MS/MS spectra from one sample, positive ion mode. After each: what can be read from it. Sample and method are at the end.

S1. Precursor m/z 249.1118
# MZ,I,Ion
81.070,6.1,C6H9+
83.049,19.9,C5H7O+
105.070,5.2,C8H9+
109.065,11.9,C7H9O+
109.101,6.7,C8H13+
119.085,4.6,C9H11+
127.039,7.8,C6H7O3+
133.101,6.1,C10H13+
137.059,24.6,C8H9O2+
139.039,44.1,C7H7O3+
139.075,5.1,C8H11O2+
143.085,5.5,C11H11+
145.101,8.3,C11H13+
147.080,6.6,C10H11O+
161.096,12.2,C11H13O+ (C3H4O3 lost)
165.091,4.7,C10H13O2+ (C4H4O2 lost)
171.080,6.3,C12H11O+ (C2H6O3 lost)
173.096,15.1,C12H13O+ (C2H4O3 lost)
175.111,5.8,C12H15O+ (C2H2O3 lost)
189.091,15.3,C12H13O2+ (C2H4O2 lost)
189.163,4.8,
190.098,4.7,C12H14O2+•
203.106,12.3,C13H15O2+ (CH2O2 lost)
205.122,12.6,C13H17O2+ (CO2 lost)
207.101,11.3,C12H15O3+ (C2H2O lost)
221.117,10.5,C13H17O3+ (CO lost)
231.101,23.0,C14H15O3+ (H2O lost)
249.112,100.0,C14H17O4+ precursor
Annotation: Composition C14H17O4+; not identified further. Eluted at 266 s.

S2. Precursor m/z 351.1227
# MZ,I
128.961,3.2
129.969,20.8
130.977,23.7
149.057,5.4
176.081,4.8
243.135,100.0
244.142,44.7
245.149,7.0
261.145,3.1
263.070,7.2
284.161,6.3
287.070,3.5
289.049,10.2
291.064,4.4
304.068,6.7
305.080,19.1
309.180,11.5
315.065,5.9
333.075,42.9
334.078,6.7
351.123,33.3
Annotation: Not annotated. Eluted at 266 s.

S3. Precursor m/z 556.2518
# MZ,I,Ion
107.049,1.0,C7H7O+
147.041,0.6,
179.031,0.7,
203.106,1.8,C13H15O2+
233.116,0.6,
239.116,0.7,
284.136,1.0,C14H19N3NaO2+
303.083,2.0,C12H14N3NaO5+•
304.086,0.6,
306.075,2.9,
320.136,0.7,
347.219,0.6,
355.172,0.9,C17H24N4NaO3+
367.173,0.6,
395.164,0.8,
423.162,2.4,C20H24N4NaO5+
471.234,1.2,C26H32N4NaO3+ (C3H3NO2 lost)
484.229,1.0,C26H31N5NaO3+ (C3H4O2 lost)
485.215,0.9,C26H30N4NaO4+ (C3H5NO lost)
510.245,0.7,
515.263,1.0,
516.131,1.8,
528.257,17.9,C28H35N5NaO4+ (CO lost)
529.260,3.3,
538.239,2.5,
539.237,0.7,
556.251,100.0,C29H35N5NaO5+ precursor
Annotation: C29H35N5NaO5+; most likely C29H35N5O5 as [M+Na]+. No structure assigned. Class: Carboxylic acids and derivatives. Eluted at 266 s.

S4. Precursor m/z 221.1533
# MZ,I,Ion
67.054,8.3,C5H7+
69.033,8.3,C4H5O+
79.054,6.9,C6H7+
81.070,12.6,C6H9+
91.054,6.1,C7H7+
93.070,13.4,C7H9+
95.085,7.8,C7H11+
105.070,12.1,C8H9+
107.085,11.7,C8H11+
109.101,7.1,C8H13+
111.044,14.7,C6H7O2+
119.085,22.0,C9H11+
121.065,4.1,C8H9O+
121.101,6.1,
133.101,12.6,C10H13+ (C4H8O2 lost)
143.085,4.4,C11H11+ (C3H10O2 lost)
147.080,4.7,C10H11O+ (C4H10O lost)
147.117,5.2,C11H15+ (C3H6O2 lost)
159.117,10.4,C12H15+ (C2H6O2 lost)
161.096,5.1,C11H13O+ (C3H8O lost)
161.132,100.0,C12H17+ (C2H4O2 lost)
162.136,7.0,
165.091,4.6,C10H13O2+ (C4H8 lost)
175.112,5.1,C12H15O+ (C2H6O lost)
175.148,11.2,C13H19+ (CH2O2 lost)
185.132,19.6,C14H17+ (2 H2O lost)
203.143,26.9,C14H19O+ (H2O lost)
221.153,58.2,C14H21O2+ precursor
Annotation: Composition C14H21O2+; not identified further. Eluted at 267 s.

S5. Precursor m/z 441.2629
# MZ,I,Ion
67.054,19.9,C5H7+
85.065,88.7,C5H9O+
95.049,12.0,C6H7O+
95.085,9.2,C7H11+
107.085,8.1,C8H11+
113.059,52.2,C6H9O2+
123.080,16.0,C8H11O+
133.101,8.5,C10H13+
137.059,11.9,C8H9O2+
143.085,36.3,C11H11+
145.101,9.4,C11H13+
171.080,8.0,C12H11O+
171.116,8.6,C13H15+
187.075,10.0,C12H11O2+
189.091,14.5,C12H13O2+
235.148,11.5,C18H19+
253.158,8.4,C18H21O+
263.143,36.7,C19H19O+
281.153,100.0,C19H21O2+
282.157,12.6,
293.189,15.7,C21H25O+
309.184,14.0,C21H25O2+
311.200,20.9,C21H27O2+
365.210,8.6,C24H29O3+ (C3H8O2 lost)
383.221,10.8,C24H31O4+ (C3H6O lost)
405.241,23.5,C27H33O3+ (2 H2O lost)
423.251,31.7,C27H35O4+ (H2O lost)
441.262,38.6,C27H37O5+ precursor
Annotation: Composition C27H37O5+; not identified further. Eluted at 268 s.

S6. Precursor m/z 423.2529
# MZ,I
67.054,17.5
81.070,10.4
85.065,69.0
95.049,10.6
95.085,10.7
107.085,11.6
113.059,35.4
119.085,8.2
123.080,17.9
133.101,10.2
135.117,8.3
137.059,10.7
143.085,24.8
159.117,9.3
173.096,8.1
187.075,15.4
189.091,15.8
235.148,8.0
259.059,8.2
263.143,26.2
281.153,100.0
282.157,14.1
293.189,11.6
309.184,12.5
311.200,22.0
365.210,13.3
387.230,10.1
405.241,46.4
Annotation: No confident match or formula. Eluted at 269 s.

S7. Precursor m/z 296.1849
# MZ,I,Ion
67.054,4.7,C5H7+
69.070,5.1,C5H9+
81.070,6.6,C6H9+
83.085,3.2,
93.070,4.6,C7H9+
95.085,5.6,C7H11+
99.080,3.8,
107.085,3.6,
109.101,3.6,
111.080,3.1,
121.101,4.0,
135.117,3.2,
139.039,9.9,C7H7O3+
145.101,3.1,
147.116,3.6,
205.122,5.4,C13H17O2+ (C3H9NO2 lost)
208.109,15.8,C12H16O3+•
209.117,7.6,C12H17O3+ (C4H9NO lost)
233.117,7.8,C14H17O3+ (C2H9NO lost)
251.127,100.0,C14H19O4+ (C2H7N lost)
252.130,9.2,
277.216,5.0,
Annotation: Composition C16H26NO4+; not identified further. Eluted at 269 s.

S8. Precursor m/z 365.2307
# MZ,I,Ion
81.070,9.2,C6H9+
95.049,21.4,C6H7O+
95.085,9.3,C7H11+
105.070,12.0,C8H9+
107.085,7.8,C8H11+
109.101,26.8,C8H13+
119.085,23.9,C9H11+
121.101,28.5,
123.044,34.4,C7H7O2+
127.111,9.4,C8H15O+
133.101,12.9,C10H13+
141.054,30.8,C7H9O3+
145.101,17.3,C11H13+
147.116,25.1,C11H15+
187.148,20.1,C14H19+
189.163,60.6,C14H21+
203.106,9.4,C13H15O2+
221.116,20.1,C13H17O3+
225.127,10.9,
231.138,8.2,C15H19O2+
243.137,16.0,
249.148,10.1,C15H21O3+
293.188,11.7,C21H25O+ (H8O4 lost)
311.200,28.2,C21H27O2+ (3 H2O lost)
329.210,100.0,C21H29O3+ (2 H2O lost)
330.213,13.9,
347.221,55.3,C21H31O4+ (H2O lost)
365.229,77.4,C21H33O5+ precursor
Annotation: Composition C21H33O5+; not identified further. Eluted at 270 s.

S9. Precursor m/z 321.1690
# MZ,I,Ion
95.049,23.7,C6H7O+
119.085,8.9,C9H11+
121.101,32.4,
123.044,47.7,C7H7O2+
133.101,5.9,C10H13+
141.054,27.7,C7H9O3+
145.101,28.2,C11H13+
161.096,26.9,C11H13O+
163.111,91.1,C11H15O+
164.115,5.5,
175.111,20.2,C12H15O+
179.106,11.0,C11H15O2+
181.122,56.6,C11H17O2+
193.122,7.0,C12H17O2+
197.132,5.4,C15H17+
221.133,9.3,C17H17+
225.127,16.1,C16H17O+ (C2H8O4 lost)
231.065,6.4,
239.143,20.9,C17H19O+ (CH6O4 lost)
243.138,13.9,C16H19O2+ (C2H6O3 lost)
249.127,14.4,C18H17O+ (H8O4 lost)
257.153,31.9,C17H21O2+ (CH2O2 + H2O lost)
267.137,50.4,C18H19O2+ (3 H2O lost)
285.148,66.8,C18H21O3+ (2 H2O lost)
286.151,7.0,
303.158,77.1,C18H23O4+ (H2O lost)
304.162,7.8,
321.169,100.0,C18H25O5+ precursor
Annotation: C18H25O5+; most likely C18H24O5 as [M+H]+. No structure assigned. Eluted at 270 s.
Candidates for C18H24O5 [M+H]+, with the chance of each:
- CC12CCC3C(CCC4(O)C(O)C(=O)C=CC34O)C1CCC2=O 4%
- Tricycloalternarene L, CC(CCC(=O)O)C1=CCC2(C)OC3=C(CC12)C(=O)CCC3O 3%
- Tricycloalternarene a, CC(CCC(=O)O)C1=CCC2(C)OC3=C(CC12)C(=O)C(O)CC3 3%
- none of these 90%

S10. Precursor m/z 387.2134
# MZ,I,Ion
163.036,2.4,
247.166,65.6,C14H24NaO2+
248.170,6.7,
387.213,100.0,C21H32NaO5+ precursor
Annotation: C21H32NaO5+; most likely C21H32O5 as [M+Na]+. No structure assigned. Eluted at 271 s.
Candidates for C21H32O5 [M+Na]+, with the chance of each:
- Talarolutin B, CC1CC(=O)C2=C(O1)OC1(C)CCC3C(C)(C)C(O)CC(O)C3(C)C1C2 22%
- Tricycloalternarene 6a, CC(CCC(O)C(C)(C)O)C1=CCC2(C)OC3=C(CC12)C(=O)CCC3O 11%
- Tricycloalternarene E, CC(CO)CCCC(C)C1=CCC2(C)OC3=C(CC12O)C(=O)C(O)CC3 11%
- Tricycloalternarene 6b, CC(CCC(O)C(C)(C)O)C1=CCC2(C)OC3=C(CC12)C(=O)C(O)CC3 8%
- none of these 48%

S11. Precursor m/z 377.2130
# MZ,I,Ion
163.072,40.5,C6H7N6+
177.088,100.0,C7H9N6+
178.092,4.0,
207.099,94.3,C8H11N6O+
208.102,4.8,
239.125,12.8,
253.140,5.1,
269.135,16.4,
283.151,24.3,C11H19N6O3+ (C3H10O3 lost)
301.161,4.7,C11H21N6O4+ (C3H8O2 lost)
Annotation: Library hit: COCN(CO)c1nc(N(COC)COC)nc(N(COC)COC)n1; C14H28N6O6; [M+H]+. Eluted at 271 s.

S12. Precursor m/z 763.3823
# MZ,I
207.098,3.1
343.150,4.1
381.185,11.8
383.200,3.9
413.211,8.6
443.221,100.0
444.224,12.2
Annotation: Not annotated. Eluted at 272 s.

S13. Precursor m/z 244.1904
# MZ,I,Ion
57.070,3.3,
67.054,3.5,
69.070,3.2,
81.070,8.4,C6H9+
83.085,7.1,C6H11+
93.070,3.0,
95.085,7.8,C7H11+
97.101,4.5,C7H13+
107.085,6.3,C8H11+
109.101,3.4,
121.101,6.7,
163.148,12.0,C12H19+ (CH7NO3 lost)
173.132,4.6,C13H17+ (H9NO3 lost)
180.174,22.0,C12H22N+ (CH2O2 + H2O lost)
181.158,5.9,C12H21O+ (CH5NO2 lost)
198.185,5.4,C12H24NO+ (CH2O2 lost)
208.169,3.8,
226.180,100.0,C13H24NO2+ (H2O lost)
227.183,7.3,
Annotation: C13H26NO3+; most likely C13H25NO3 as [M+H]+. No structure assigned. Class: Fatty Acyls. Eluted at 273 s.
Candidates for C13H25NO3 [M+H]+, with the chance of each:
- 13-amino-13-oxotridecanoic acid, NC(=O)CCCCCCCCCCCC(=O)O (in silico) 21%
- none of these 79%

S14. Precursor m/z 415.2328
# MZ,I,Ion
58.065,100.0,C3H8N+
86.096,7.6,C5H12N+
115.086,5.3,C5H11N2O+
132.081,10.8,C9H10N+
171.149,25.6,C9H19N2O+
188.070,4.7,C11H10NO2+
189.102,15.3,C11H13N2O+
199.144,16.6,C10H19N2O2+
210.160,4.7,C11H20N3O+
217.097,15.0,C12H13N2O2+
238.154,12.3,C12H20N3O2+
256.180,24.7,C16H22N3+
284.175,3.5,C17H22N3O+
302.149,16.0,C16H20N3O3+
312.170,60.7,C18H22N3O2+
313.173,7.4,
330.180,14.7,C18H24N3O3+ (C4H7NO lost)
358.212,11.1,C20H28N3O3+ (C2H3NO lost)
415.233,24.9,C22H31N4O4+ precursor
Annotation: Level 2: Tentoxin | C22H30N4O4 | [M+H]+ | CC(C)CC1NC(=O)C(C)N(C)C(=O)CNC(=O)C(=Cc2ccccc2)N(C)C1=O Stereochemistry is not determined. Belongs to Organic acids and derivatives > Carboxylic acids and derivatives. Eluted at 274 s.

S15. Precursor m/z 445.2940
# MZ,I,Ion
67.054,6.9,C5H7+
85.065,26.8,C5H9O+
95.049,6.8,C6H7O+
95.085,8.6,C7H11+
109.065,7.0,C7H9O+
113.059,26.8,C6H9O2+
121.065,7.6,C8H9O+
123.080,8.6,C8H11O+
145.101,6.1,C11H13+
203.143,5.7,C14H19O+
229.158,18.8,C16H21O+
265.158,6.3,
267.174,24.1,C19H23O+
279.210,5.7,C21H27+
285.184,5.5,C19H25O2+
295.205,5.7,C21H27O+
297.221,11.6,C21H29O+
313.216,18.5,C21H29O2+
341.210,5.2,C22H29O3+
351.231,7.5,C24H31O2+ (C3H10O3 lost)
369.241,6.8,C24H33O3+ (C3H8O2 lost)
390.070,5.1,
391.262,23.2,C27H35O2+ (3 H2O lost)
409.273,100.0,C27H37O3+ (2 H2O lost)
410.276,19.3,
427.283,75.9,C27H39O4+ (H2O lost)
428.287,14.8,
445.294,62.4,C27H41O5+ precursor
Annotation: Composition C27H41O5+; not identified further. Eluted at 274 s.

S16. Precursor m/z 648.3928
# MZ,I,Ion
70.065,1.1,C4H8N+
100.112,6.2,C6H14N+
184.133,2.0,C10H18NO2+
197.089,2.9,C7H14N2NaO3+
212.128,3.1,C11H18NO3+
233.125,0.5,C11H18N2NaO2+
235.141,0.9,C11H20N2NaO2+
251.136,1.2,C11H20N2NaO3+
263.173,0.7,C13H24N2NaO2+
264.168,1.4,C12H23N3NaO2+
292.163,0.5,C13H23N3NaO3+
319.198,4.5,
324.189,6.0,C14H27N3NaO4+
360.225,1.4,C18H31N3NaO3+
365.204,2.3,
376.219,1.2,
378.235,6.1,
379.238,0.6,
430.303,1.3,
437.272,0.9,C20H38N4NaO5+
462.304,0.6,
474.292,2.2,
534.325,11.6,C25H45N5NaO6+
535.328,1.9,
559.346,1.1,C28H48N4NaO6+ (C3H7NO2 lost)
562.320,2.4,C26H45N5NaO7+ (C5H10O lost)
576.374,0.7,
648.392,100.0,C31H55N5NaO8+ precursor
Annotation: C31H55N5NaO8+; most likely C31H55N5O8 as [M+Na]+. No structure assigned. Class: Peptidomimetics. Eluted at 275 s.

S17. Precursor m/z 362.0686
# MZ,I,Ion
81.070,6.1,C6H9+
95.049,6.1,C6H7O+
95.085,7.2,C7H11+
107.085,4.9,C8H11+
119.085,5.3,C9H11+
121.101,6.3,
123.044,11.2,C7H7O2+
133.101,5.0,
141.054,5.0,C7H9O3+
145.101,6.5,C11H13+
147.117,6.6,
163.073,7.5,
168.102,9.5,
177.088,9.6,
203.143,6.0,
207.099,7.0,
270.076,13.1,C15H12NO4+ (C2H4O2S lost)
297.184,5.2,
298.072,14.0,
302.048,17.3,C15H12NO4S+ (C2H4O2 lost)
303.120,6.3,
315.195,5.6,
325.179,6.4,
343.189,8.4,
344.058,100.0,C17H14NO5S+ (H2O lost)
344.187,8.6,
345.061,12.2,
362.068,64.4,C17H16NO6S+ precursor
Annotation: C17H16NO6S+; most likely C17H15NO6S as [M+H]+. No structure assigned. Eluted at 277 s.

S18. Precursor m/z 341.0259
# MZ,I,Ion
309.000,100.0,
310.003,9.4,
327.010,10.2,C14H8NaO8+ (CH2 lost)
341.026,31.3,C15H10NaO8+ precursor
Annotation: C15H10NaO8+; most likely C15H10O8 as [M+Na]+. No structure assigned. Eluted at 278 s.
Candidates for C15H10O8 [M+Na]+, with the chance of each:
- Lateropyrone, COC(=O)c1oc(=O)c2c(O)c3c(=O)cc(C)oc3cc2c1O 24%
- 4-O-Carbomethoxylamellicolic anhydride, COC(=O)c1c(O)c2c3c(c(O)cc(O)c3c1C)C(=O)OC2=O 15%
- none of these 61%

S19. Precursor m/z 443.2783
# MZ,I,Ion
81.070,11.2,C6H9+
85.065,26.8,C5H9O+
95.049,10.3,C6H7O+
95.085,14.5,C7H11+
97.065,12.3,C6H9O+
107.049,21.6,C7H7O+
107.085,12.9,C8H11+
109.065,12.6,C7H9O+
113.059,22.2,C6H9O2+
119.085,10.3,C9H11+
121.065,15.1,C8H9O+
121.101,10.3,
123.080,15.8,C8H11O+
137.096,26.6,C9H13O+
159.117,12.4,C12H15+
265.158,54.8,C19H21O+
283.169,46.1,C19H23O2+
295.205,14.5,C21H27O+
311.200,23.1,C21H27O2+
367.226,19.6,C24H31O3+ (C3H8O2 lost)
381.185,11.7,
389.246,23.2,C27H33O2+ (3 H2O lost)
407.257,75.9,C27H35O3+ (2 H2O lost)
408.260,11.2,
424.252,10.3,
425.267,100.0,C27H37O4+ (H2O lost)
426.270,17.7,
443.276,89.1,C27H39O5+ precursor
Annotation: Composition C27H39O5+; not identified further. Eluted at 278 s.

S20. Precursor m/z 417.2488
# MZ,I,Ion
58.065,28.4,C3H8N+
115.086,17.5,C5H11N2O+
134.096,100.0,C9H12N+
135.100,5.2,
143.081,58.3,C6H11N2O2+
162.091,4.2,C10H12NO+
171.149,4.2,C9H19N2O+
199.144,3.6,
210.160,4.3,C11H20N3O+
219.112,14.4,C12H15N2O2+
223.131,3.1,
238.155,19.2,C12H20N3O2+
256.164,5.6,C12H22N3O3+
304.165,27.4,C16H22N3O3+
314.186,5.2,C18H24N3O2+
329.185,5.6,C19H25N2O3+ (C3H8N2O lost)
417.247,11.9,C22H33N4O4+ precursor
Annotation: C22H33N4O4+; most likely C22H32N4O4 as [M+H]+. No structure assigned. Class: Carboxylic acids and derivatives. Eluted at 278 s.
Candidates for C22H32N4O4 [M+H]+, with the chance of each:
- CC(C)CC1N=C(O)C(C)N(C)C(=O)CN=C(O)C(Cc2ccccc2)N(C)C1=O 14%
- CC(C)CC1NC(=O)C(Cc2ccccc2)N(C)C(=O)CNC(=O)C(C)N(C)C1=O (in silico) 3%
- none of these 83%

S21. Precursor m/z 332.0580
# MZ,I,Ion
60.045,4.3,C2H6NO+
314.047,100.0,C16H12NO4S+ (H2O lost)
315.050,11.2,
332.058,52.9,C16H14NO5S+ precursor
Annotation: Best formula C16H13NO5S as [M+H]+; not identified further. Eluted at 279 s.

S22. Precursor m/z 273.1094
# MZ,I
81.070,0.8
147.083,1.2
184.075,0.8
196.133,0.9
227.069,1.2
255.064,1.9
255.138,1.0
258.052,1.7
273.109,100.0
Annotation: Unknown. Eluted at 281 s.

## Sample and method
Source: Alternaria
MS platform: Q Exactive
Extract: ethyl acetate
Time: 3 weeks
Material: fungal culture extract
Method: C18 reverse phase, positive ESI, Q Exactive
Data set: Chemical and Genetic Fungal Diversity
